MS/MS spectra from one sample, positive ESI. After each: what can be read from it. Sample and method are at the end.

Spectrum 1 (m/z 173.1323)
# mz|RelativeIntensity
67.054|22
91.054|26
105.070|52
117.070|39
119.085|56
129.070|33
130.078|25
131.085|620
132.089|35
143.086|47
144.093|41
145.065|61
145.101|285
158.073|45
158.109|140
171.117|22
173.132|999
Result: Composition C13H17+; not identified further. May be an in-source fragment. tR 2.7 min.
Peaks:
91.054 C7H7+ loss of C6H10
105.070 C8H9+ loss of C5H8
117.070 C9H9+ loss of C4H8
119.085 C9H11+ loss of C4H6
129.070 C10H9+ loss of C3H8
131.085 C10H11+ loss of C3H6
143.086 C11H11+ loss of C2H6
145.101 C11H13+ loss of C2H4
158.109 C12H14+•
173.132 C13H17+ (precursor)

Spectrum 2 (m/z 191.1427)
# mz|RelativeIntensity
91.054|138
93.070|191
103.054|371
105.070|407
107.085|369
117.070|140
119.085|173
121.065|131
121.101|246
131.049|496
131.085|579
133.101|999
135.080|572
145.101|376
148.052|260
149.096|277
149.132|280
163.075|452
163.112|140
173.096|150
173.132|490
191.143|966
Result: Composition C13H19O+; not identified further. tR 2.8 min.
Peaks:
91.054 C7H7+
93.070 C7H9+ loss of C6H10O
103.054 C8H7+ loss of C5H12O
105.070 C8H9+ loss of C5H10O
107.085 C8H11+ loss of C5H8O
117.070 C9H9+ loss of C4H10O
119.085 C9H11+ loss of C4H8O
121.065 C8H9O+ loss of C5H10
131.085 C10H11+ loss of C3H8O
133.101 C10H13+ loss of C3H6O
145.101 C11H13+ loss of C2H6O
149.096 C10H13O+ loss of C3H6
149.132 C11H17+ loss of C2H2O
163.112 C11H15O+ loss of C2H4
173.132 C13H17+ loss of H2O
191.143 C13H19O+ (precursor)

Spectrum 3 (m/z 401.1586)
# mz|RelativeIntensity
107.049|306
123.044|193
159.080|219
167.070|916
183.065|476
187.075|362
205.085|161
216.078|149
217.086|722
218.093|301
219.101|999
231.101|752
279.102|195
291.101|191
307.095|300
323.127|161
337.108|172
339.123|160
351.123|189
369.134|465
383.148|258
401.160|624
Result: Composition C22H25O7+; not identified further. tR 2.8 min.
Ranked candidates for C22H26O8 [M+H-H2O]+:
COc1cc2c(c(OC)c1O)C1c3c(cc(OC)c(O)c3OC)OCC(C2)C1CO (0.07)
syringaresinol, COc1cc(C2OCC3C(c4cc(OC)c(O)c(OC)c4)OCC23)cc(OC)c1O (0.05)
something else (0.88)
Peaks:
107.049 C7H7O+
123.044 C7H7O2+
159.080 C11H11O+
167.070 C9H11O3+
183.065 C9H11O4+
187.075 C12H11O2+
205.085 C12H13O3+
216.078 C13H12O3+•
217.086 C13H13O3+
218.093 C13H14O3+•
219.101 C13H15O3+
231.101 C14H15O3+
279.102 C18H15O3+
291.101 C19H15O3+
323.127 C20H19O4+ loss of C2H6O3
337.108 C20H17O5+ loss of C2H8O2
339.123 C20H19O5+ loss of C2H6O2
351.123 C21H19O5+ loss of CH6O2
369.134 C21H21O6+ loss of CH4O
383.148 C22H23O6+ loss of H2O
401.160 C22H25O7+ (precursor)

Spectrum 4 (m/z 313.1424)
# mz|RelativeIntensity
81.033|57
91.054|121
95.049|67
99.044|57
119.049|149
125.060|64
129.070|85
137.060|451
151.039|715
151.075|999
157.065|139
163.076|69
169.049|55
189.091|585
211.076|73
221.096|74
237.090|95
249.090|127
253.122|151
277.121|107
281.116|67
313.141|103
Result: Composition C19H21O4+; not identified further. tR 2.8 min.
Peaks:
81.033 C5H5O+
91.054 C7H7+
95.049 C6H7O+
99.044 C5H7O2+
119.049 C8H7O+
125.060 C7H9O2+
129.070 C10H9+
137.060 C8H9O2+
151.039 C8H7O3+
151.075 C9H11O2+
157.065 C11H9O+
163.076 C10H11O2+
169.049 C8H9O4+
189.091 C12H13O2+
211.076 C14H11O2+
221.096 C16H13O+ loss of C3H8O3
237.090 C16H13O2+ loss of C3H8O2
249.090 C17H13O2+ loss of C2H8O2
253.122 C17H17O2+ loss of C2H4O2
277.121 C19H17O2+ loss of 2 H2O
281.116 C18H17O3+ loss of CH4O
313.141 C19H21O4+ (precursor)

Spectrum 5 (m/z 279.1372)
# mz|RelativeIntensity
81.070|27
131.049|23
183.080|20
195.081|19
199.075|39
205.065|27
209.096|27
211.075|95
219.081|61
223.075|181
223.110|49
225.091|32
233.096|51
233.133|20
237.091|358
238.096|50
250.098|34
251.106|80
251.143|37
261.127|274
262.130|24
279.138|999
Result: Composition C19H19O2+; not identified further. tR 2.9 min.
Peaks:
81.070 C6H9+
131.049 C9H7O+
183.080 C13H11O+ loss of C6H8O
195.081 C14H11O+ loss of C5H8O
199.075 C13H11O2+ loss of C6H8
205.065 C15H9O+ loss of C4H10O
209.096 C15H13O+ loss of C4H6O
211.075 C14H11O2+ loss of C5H8
219.081 C16H11O+ loss of C3H8O
223.075 C15H11O2+ loss of C4H8
225.091 C15H13O2+ loss of C4H6
233.096 C17H13O+ loss of C2H6O
233.133 C18H17+ loss of CH2O2
237.091 C16H13O2+ loss of C3H6
251.106 C17H15O2+ loss of C2H4
251.143 C18H19O+ loss of CO
261.127 C19H17O+ loss of H2O
279.138 C19H19O2+ (precursor)

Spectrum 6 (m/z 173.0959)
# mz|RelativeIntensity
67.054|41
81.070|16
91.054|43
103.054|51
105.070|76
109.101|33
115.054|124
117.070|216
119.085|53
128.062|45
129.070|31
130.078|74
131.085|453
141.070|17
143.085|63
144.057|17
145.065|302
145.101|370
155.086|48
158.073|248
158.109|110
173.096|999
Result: Composition C12H13O+; not identified further. tR 3.0 min.
Peaks:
67.054 C5H7+
91.054 C7H7+ loss of C5H6O
103.054 C8H7+ loss of C4H6O
105.070 C8H9+ loss of C4H4O
115.054 C9H7+ loss of C3H6O
117.070 C9H9+ loss of C3H4O
119.085 C9H11+ loss of C3H2O
129.070 C10H9+ loss of C2H4O
130.078 C10H10+•
131.085 C10H11+ loss of C2H2O
143.085 C11H11+ loss of CH2O
145.065 C10H9O+ loss of C2H4
145.101 C11H13+ loss of CO
155.086 C12H11+ loss of H2O
158.073 C11H10O+•
173.096 C12H13O+ (precursor)

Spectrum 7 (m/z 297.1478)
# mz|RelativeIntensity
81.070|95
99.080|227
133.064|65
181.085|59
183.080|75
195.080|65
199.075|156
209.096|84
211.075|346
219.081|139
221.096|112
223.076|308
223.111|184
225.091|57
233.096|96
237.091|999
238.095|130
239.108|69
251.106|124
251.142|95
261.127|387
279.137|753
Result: Composition C19H21O3+; not identified further. tR 2.9 min.
Peaks:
81.070 C6H9+
99.080 C6H11O+
133.064 C9H9O+
181.085 C10H13O3+
183.080 C13H11O+
195.080 C14H11O+
199.075 C13H11O2+ loss of C6H10O
209.096 C15H13O+ loss of C4H8O2
211.075 C14H11O2+ loss of C5H10O
219.081 C16H11O+ loss of C3H10O2
221.096 C16H13O+ loss of C3H8O2
223.076 C15H11O2+ loss of C4H10O
223.111 C16H15O+ loss of C3H6O2
225.091 C15H13O2+ loss of C4H8O
233.096 C17H13O+ loss of C2H8O2
237.091 C16H13O2+ loss of C3H8O
251.106 C17H15O2+ loss of C2H6O
251.142 C18H19O+ loss of CH2O2
261.127 C19H17O+ loss of 2 H2O
279.137 C19H19O2+ loss of H2O

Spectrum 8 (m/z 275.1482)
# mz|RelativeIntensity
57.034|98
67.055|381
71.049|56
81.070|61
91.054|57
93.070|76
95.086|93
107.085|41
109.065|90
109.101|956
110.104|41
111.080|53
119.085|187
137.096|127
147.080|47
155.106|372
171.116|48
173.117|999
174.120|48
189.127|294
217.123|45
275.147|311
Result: Tentative composition C13H23O6+. tR 2.9 min.
Peaks:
57.034 C3H5O+
67.055 C5H7+
71.049 C4H7O+
81.070 C6H9+
91.054 C7H7+
93.070 C7H9+
95.086 C7H11+
107.085 C8H11+
109.065 C7H9O+
109.101 C8H13+
111.080 C7H11O+
119.085 C9H11+
137.096 C9H13O+
147.080 C10H11O+
155.106 C9H15O2+
173.117 C9H17O3+
275.147 C13H23O6+ (precursor)

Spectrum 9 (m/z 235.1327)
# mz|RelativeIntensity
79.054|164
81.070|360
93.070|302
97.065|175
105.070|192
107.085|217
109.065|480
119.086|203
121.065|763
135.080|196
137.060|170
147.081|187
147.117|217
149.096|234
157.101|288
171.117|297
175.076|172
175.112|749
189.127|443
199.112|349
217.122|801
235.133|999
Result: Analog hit: Dihydroartemisinin | CC1CCC2C(C)C(O)OC3OC4(C)CCC1C32OO4 | [M+H-2H2O]+ | delta -14.0157 | -CH2. Ion formula C14H19O3+. The link is tentative. tR 2.9 min.
Peaks:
79.054 C6H7+
81.070 C6H9+
93.070 C7H9+
97.065 C6H9O+
105.070 C8H9+
107.085 C8H11+
109.065 C7H9O+
119.086 C9H11+
121.065 C8H9O+
137.060 C8H9O2+ loss of C6H10O
147.081 C10H11O+ loss of C4H8O2
147.117 C11H15+ loss of C3H4O3
149.096 C10H13O+ loss of C4H6O2
157.101 C12H13+ loss of C2H6O3
171.117 C13H15+ loss of CH2O2 + H2O
175.112 C12H15O+ loss of C2H4O2
189.127 C13H17O+ loss of CH2O2
199.112 C14H15O+ loss of 2 H2O
217.122 C14H17O2+ loss of H2O
235.133 C14H19O3+ (precursor)

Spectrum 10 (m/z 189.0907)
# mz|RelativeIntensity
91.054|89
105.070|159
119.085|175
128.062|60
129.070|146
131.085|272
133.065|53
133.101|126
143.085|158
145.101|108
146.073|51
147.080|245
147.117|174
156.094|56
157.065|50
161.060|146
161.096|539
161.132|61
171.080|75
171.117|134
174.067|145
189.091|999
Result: Composition C12H13O2+; not identified further. tR 2.9 min.
Peaks:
91.054 C7H7+ loss of C5H6O2
105.070 C8H9+ loss of C4H4O2
119.085 C9H11+ loss of C3H2O2
128.062 C10H8+•
129.070 C10H9+ loss of C2H4O2
131.085 C10H11+ loss of C2H2O2
133.065 C9H9O+ loss of C3H4O
133.101 C10H13+ loss of C2O2
143.085 C11H11+ loss of CH2O2
145.101 C11H13+ loss of CO2
147.080 C10H11O+ loss of C2H2O
157.065 C11H9O+ loss of CH4O
161.060 C10H9O2+ loss of C2H4
161.096 C11H13O+ loss of CO
171.080 C12H11O+ loss of H2O
174.067 C11H10O2+•
189.091 C12H13O2+ (precursor)

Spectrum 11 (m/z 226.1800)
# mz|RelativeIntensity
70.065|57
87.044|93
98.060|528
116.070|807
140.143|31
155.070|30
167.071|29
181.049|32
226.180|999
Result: Composition C13H24NO2+; not identified further. tR 2.9 min.
Ranked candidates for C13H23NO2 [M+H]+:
CC(C)(C)C1=CCN(CCCC(=O)O)CC1 (in silico) (0.13)
something else (0.87)
Peaks:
70.065 C4H8N+
87.044 C4H7O2+
98.060 C5H8NO+
116.070 C5H10NO2+
226.180 C13H24NO2+ (precursor)

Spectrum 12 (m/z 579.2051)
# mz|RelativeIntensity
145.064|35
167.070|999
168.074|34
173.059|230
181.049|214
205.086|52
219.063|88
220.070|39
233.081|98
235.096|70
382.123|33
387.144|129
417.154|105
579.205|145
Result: Composition C28H35O13+; not identified further. tR 2.8 min.
Ranked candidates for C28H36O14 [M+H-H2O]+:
COc1cc(C2OCC3(OC4OC(CO)C(O)C(O)C4O)C(c4cc(OC)c(O)c(OC)c4)OCC23)cc(OC)c1O (0.15)
something else (0.85)
Peaks:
167.070 C9H11O3+
173.059 C11H9O2+
181.049 C9H9O4+
205.086 C12H13O3+
233.081 C13H13O4+
235.096 C13H15O4+
387.144 C21H23O7+
417.154 C22H25O8+
579.205 C28H35O13+ (precursor)

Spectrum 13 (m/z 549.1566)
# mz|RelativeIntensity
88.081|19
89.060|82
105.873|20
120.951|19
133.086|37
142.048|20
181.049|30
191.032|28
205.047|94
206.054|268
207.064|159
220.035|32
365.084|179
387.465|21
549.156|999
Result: Ion C24H30NaO13+, likely [M+Na]+ of C24H30O13; structure open. tR 2.8 min.
Ranked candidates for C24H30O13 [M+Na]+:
COc1cc(C(=O)OCC2OC(Oc3c(OC)cc(CO)cc3OC)C(O)C(O)C2O)cc(OC)c1O (in silico) (0.20)
something else (0.80)
Peaks:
89.060 C4H9O2+
133.086 C6H13O3+
181.049 C9H9O4+
191.032 C8H8NaO4+
205.047 C9H10NaO4+
206.054 C9H11NaO4+•
207.064 C9H12NaO4+
365.084 C15H18NaO9+
549.156 C24H30NaO13+ (precursor)

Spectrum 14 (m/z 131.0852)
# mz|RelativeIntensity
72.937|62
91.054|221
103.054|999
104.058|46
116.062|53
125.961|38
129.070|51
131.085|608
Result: Composition C10H11+; not identified further. tR 2.8 min.
Peaks:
91.054 C7H7+ loss of C3H4
103.054 C8H7+ loss of C2H4
131.085 C10H11+ (precursor)

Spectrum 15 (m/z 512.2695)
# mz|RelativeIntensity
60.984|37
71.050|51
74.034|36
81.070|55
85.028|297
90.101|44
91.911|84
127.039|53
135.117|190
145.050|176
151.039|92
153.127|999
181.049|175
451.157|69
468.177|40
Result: Ion C22H42NO12+, likely [M+NH4]+ of C22H38O12; structure open. tR 2.9 min.
Peaks:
71.050 C4H7O+
81.070 C6H9+
85.028 C4H5O2+
127.039 C6H7O3+
135.117 C10H15+
145.050 C6H9O4+
151.039 C8H7O3+
153.127 C10H17O+
181.049 C9H9O4+

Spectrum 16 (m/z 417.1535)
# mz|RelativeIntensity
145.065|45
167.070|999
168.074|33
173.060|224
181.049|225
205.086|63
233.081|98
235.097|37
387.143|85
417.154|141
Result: Composition C22H25O8+; not identified further. tR 2.8 min.
Peaks:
145.065 C10H9O+
167.070 C9H11O3+
173.060 C11H9O2+
181.049 C9H9O4+
205.086 C12H13O3+
233.081 C13H13O4+
387.143 C21H23O7+ loss of CH2O
417.154 C22H25O8+ (precursor)

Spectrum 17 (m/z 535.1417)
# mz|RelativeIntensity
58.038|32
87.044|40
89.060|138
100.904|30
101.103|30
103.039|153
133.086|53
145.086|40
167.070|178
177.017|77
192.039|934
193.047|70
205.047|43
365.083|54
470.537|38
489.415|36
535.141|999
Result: Ion C23H28NaO13+, likely [M+Na]+ of C23H28O13; structure open. tR 2.9 min.
Ranked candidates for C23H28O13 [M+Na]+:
COc1cc(OC2OC(COC(=O)c3cc(OC)c(O)c(OC)c3)C(O)C(O)C2O)cc(OC)c1O (in silico) (0.15)
COc1cc(C(=O)OCC2OC(Oc3c(OC)cc(O)cc3OC)C(O)C(O)C2O)cc(OC)c1O (0.13)
COc1cc(C(=O)OCC2OC(Oc3cc(O)c(OC)c(OC)c3)C(O)C(O)C2O)cc(OC)c1O (0.09)
something else (0.63)
Peaks:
87.044 C4H7O2+
89.060 C4H9O2+
103.039 C4H7O3+
133.086 C6H13O3+
145.086 C7H13O3+
167.070 C9H11O3+
177.017 C7H6NaO4+
192.039 C8H9NaO4+•
193.047 C8H10NaO4+
205.047 C9H10NaO4+
365.083 C15H18NaO9+
535.141 C23H28NaO13+ (precursor)

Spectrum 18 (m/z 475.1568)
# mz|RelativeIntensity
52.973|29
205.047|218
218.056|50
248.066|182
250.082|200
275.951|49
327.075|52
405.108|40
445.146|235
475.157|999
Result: Ion C22H28NaO10+, likely [M+Na]+ of C22H28O10; structure open. tR 2.9 min.
Ranked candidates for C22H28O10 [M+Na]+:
COc1cc(C(O)C(CO)Oc2c(OC)cc(C(=O)CCO)cc2OC)cc(OC)c1O (in silico) (0.11)
COc1cc(C(O)C(CO)Oc2c(OC)cc(C3OC3CO)cc2OC)cc(OC)c1O (in silico) (0.03)
something else (0.86)
Peaks:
205.047 C9H10NaO4+
218.056 C12H10O4+•
248.066 C11H13NaO5+•
250.082 C11H15NaO5+•
445.146 C21H26NaO9+ loss of CH2O
475.157 C22H28NaO10+ (precursor)

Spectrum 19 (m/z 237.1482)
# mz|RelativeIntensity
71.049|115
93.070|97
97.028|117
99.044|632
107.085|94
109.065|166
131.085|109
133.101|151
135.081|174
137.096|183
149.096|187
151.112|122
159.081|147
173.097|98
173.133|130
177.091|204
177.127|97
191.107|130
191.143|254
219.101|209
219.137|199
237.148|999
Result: Composition C14H21O3+; not identified further. tR 2.7 min.
Peaks:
71.049 C4H7O+
93.070 C7H9+
97.028 C5H5O2+
99.044 C5H7O2+
107.085 C8H11+
109.065 C7H9O+
131.085 C10H11+
133.101 C10H13+
137.096 C9H13O+
149.096 C10H13O+ loss of C4H8O2
151.112 C10H15O+ loss of C4H6O2
159.081 C11H11O+ loss of C3H10O2
173.097 C12H13O+ loss of C2H8O2
173.133 C13H17+ loss of CH2O2 + H2O
177.091 C11H13O2+ loss of C3H8O
177.127 C12H17O+ loss of C2H4O2
191.107 C12H15O2+ loss of C2H6O
191.143 C13H19O+ loss of CH2O2
219.137 C14H19O2+ loss of H2O
237.148 C14H21O3+ (precursor)

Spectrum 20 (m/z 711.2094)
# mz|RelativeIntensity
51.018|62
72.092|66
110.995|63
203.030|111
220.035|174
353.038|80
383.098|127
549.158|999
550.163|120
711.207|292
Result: Ion C30H40NaO18+, likely [M+Na]+ of C30H40O18; structure open. tR 2.9 min.
Ranked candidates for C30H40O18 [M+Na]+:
COc1cc(C(=O)OCC2OC(Oc3c(OC)cc(CO)cc3OC)C(O)C(O)C2O)cc(OC)c1OC1OC(CO)C(O)C(O)C1O (in silico) (0.15)
COc1cc(OC2OC(COC(=O)c3cc(OC)c(OC4OC(CO)C(O)C(O)C4O)c(OC)c3)C(O)C(O)C2O)cc(OC)c1OC (in silico) (0.06)
something else (0.79)
Peaks:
220.035 C9H9NaO5+•
383.098 C17H19O10+
549.158 C24H30NaO13+
711.207 C30H40NaO18+ (precursor)

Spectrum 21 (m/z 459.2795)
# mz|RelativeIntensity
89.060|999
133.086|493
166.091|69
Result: decaethylene glycol, OCCOCCOCCOCCOCCOCCOCCOCCOCCOCCO; C20H42O11, [M+H]+. No standard was run. Class: Organooxygen compounds. tR 2.8 min.
Ranked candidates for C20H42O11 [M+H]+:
decaethylene glycol, OCCOCCOCCOCCOCCOCCOCCOCCOCCOCCO (0.90)
something else (0.10)
Peaks:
89.060 C4H9O2+ (*CCOCCO)
133.086 C6H13O3+ (*CCOCCOCCO)

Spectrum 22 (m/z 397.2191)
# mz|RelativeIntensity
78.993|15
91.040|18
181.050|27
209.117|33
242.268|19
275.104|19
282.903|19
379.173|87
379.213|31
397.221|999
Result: Not annotated. tR 2.8 min.

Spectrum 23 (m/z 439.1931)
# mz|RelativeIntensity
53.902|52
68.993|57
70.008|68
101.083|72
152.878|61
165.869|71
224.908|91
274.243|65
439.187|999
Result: No annotation. tR 2.7 min.

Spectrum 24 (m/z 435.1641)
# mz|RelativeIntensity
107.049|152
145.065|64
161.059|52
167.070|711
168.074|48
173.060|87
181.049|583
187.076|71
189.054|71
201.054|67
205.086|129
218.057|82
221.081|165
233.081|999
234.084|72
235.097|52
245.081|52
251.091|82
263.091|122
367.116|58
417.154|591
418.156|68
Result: Ion C22H27O9+, likely [M+H]+ of C22H26O9; structure open. tR 3.0 min.
Ranked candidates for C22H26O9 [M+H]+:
Ciwujiatone, COc1cc(C(=O)C2COC(c3cc(OC)c(O)c(OC)c3)C2CO)cc(OC)c1O (0.45)
COc1cc(C2OCC3C2COC3(O)c2cc(OC)c(O)c(OC)c2)cc(OC)c1O (in silico) (0.03)
something else (0.52)
Peaks:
107.049 C7H7O+
145.065 C10H9O+
161.059 C10H9O2+
167.070 C9H11O3+
173.060 C11H9O2+
181.049 C9H9O4+
187.076 C12H11O2+
189.054 C11H9O3+
201.054 C12H9O3+
205.086 C12H13O3+
221.081 C12H13O4+
233.081 C13H13O4+
235.097 C13H15O4+
245.081 C14H13O4+
251.091 C13H15O5+
263.091 C14H15O5+
367.116 C21H19O6+ loss of CH8O3
417.154 C22H25O8+ loss of H2O

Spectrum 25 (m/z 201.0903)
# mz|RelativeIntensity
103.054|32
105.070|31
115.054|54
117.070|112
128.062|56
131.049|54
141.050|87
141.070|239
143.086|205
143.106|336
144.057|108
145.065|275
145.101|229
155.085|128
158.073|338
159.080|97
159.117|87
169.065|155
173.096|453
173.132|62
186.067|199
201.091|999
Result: Composition C13H13O2+; not identified further. tR 2.8 min.
Peaks:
103.054 C8H7+ loss of C5H6O2
105.070 C8H9+ loss of C5H4O2
115.054 C9H7+ loss of C4H6O2
117.070 C9H9+ loss of C4H4O2
128.062 C10H8+•
131.049 C9H7O+ loss of C4H6O
141.070 C11H9+ loss of C2H4O2
143.086 C11H11+ loss of C2H2O2
144.057 C10H8O+•
145.065 C10H9O+ loss of C3H4O
145.101 C11H13+ loss of C2O2
155.085 C12H11+ loss of CH2O2
158.073 C11H10O+•
159.080 C11H11O+ loss of C2H2O
169.065 C12H9O+ loss of CH4O
173.096 C12H13O+ loss of CO
186.067 C12H10O2+•
201.091 C13H13O2+ (precursor)

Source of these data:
Organism or sample type: Homo sapiens
MS platform: Q Exactive
Study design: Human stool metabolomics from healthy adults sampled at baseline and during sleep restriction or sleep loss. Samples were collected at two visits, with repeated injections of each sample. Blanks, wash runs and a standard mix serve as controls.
Run details: time: visit 1; material: stool; method: C18 reverse phase, positive mode, Q Exactive; extract: ethanol-water (9:1); treatment: sleep restriction/sleep loss
Study: ONR Primary - Stool
Repository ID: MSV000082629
